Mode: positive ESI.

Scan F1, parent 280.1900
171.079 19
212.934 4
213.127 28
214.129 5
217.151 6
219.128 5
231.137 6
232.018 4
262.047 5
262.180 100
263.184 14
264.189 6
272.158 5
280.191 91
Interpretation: Ion formula C16H26NO3+; adduct and structure open. Retention 1.0 min.
Fragment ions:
213.127 C15H17O+ (CH9NO2 lost)
231.137 C15H19O2+ (CH7NO lost)
262.180 C16H24NO2+ (H2O lost)
280.191 C16H26NO3+ (precursor)

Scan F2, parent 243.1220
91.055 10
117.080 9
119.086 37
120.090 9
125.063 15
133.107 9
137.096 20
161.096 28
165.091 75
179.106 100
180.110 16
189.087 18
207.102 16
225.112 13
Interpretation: C12H19O5+; most likely C12H18O5 as [M+H]+. No structure assigned. Retention 2.5 min.
Chance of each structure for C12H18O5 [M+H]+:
O=C(O)CCC12CCCCC1(O)OC(=O)CC2 10%
O=C(O)CCC1(CCC(=O)O)CCCCC1=O 9%
O=C(O)CCCCC1C(=O)CCC1CC(=O)O (in silico) 7%
CC1CCC(CC(=O)O)C(CCC(=O)O)C1=O 5%
3-[3-(2-carboxyethyl)-2-oxocyclohexyl]propanoic acid, O=C(O)CCC1CCCC(CCC(=O)O)C1=O 4%
not listed 65%
Fragment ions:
119.086 C9H11+
137.096 C9H13O+
161.096 C11H13O+ (CH6O4 lost)
165.091 C10H13O2+ (C2H6O3 lost)
179.106 C11H15O2+ (CH2O2 + H2O lost)
225.112 C12H17O4+ (H2O lost)

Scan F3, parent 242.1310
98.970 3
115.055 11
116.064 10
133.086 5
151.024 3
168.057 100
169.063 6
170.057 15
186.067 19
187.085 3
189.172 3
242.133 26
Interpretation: Best structure, with high confidence: threo-Dihydrobupropion, CC(NC(C)(C)C)C(O)c1cccc(Cl)c1 (C13H20ClNO, [M+H]+). Likely class: Benzene and substituted derivatives. Retention 2.7 min.
Chance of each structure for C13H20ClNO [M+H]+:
threo-Dihydrobupropion, CC(NC(C)(C)C)C(O)c1cccc(Cl)c1 92%
not listed 8%
Fragment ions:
115.055 C9H7+
168.057 C9H11ClN+ (C4H10O lost)
186.067 C9H13ClNO+ (piece *NC(C)C(O)c1cccc(Cl)c1)

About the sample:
Organism: Homo sapiens
Mass spectrometer: maXis
Method: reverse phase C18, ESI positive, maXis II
Extract: methanol-water (1:1)
Material: feces
Clinical group: healthy
Data set: twin study
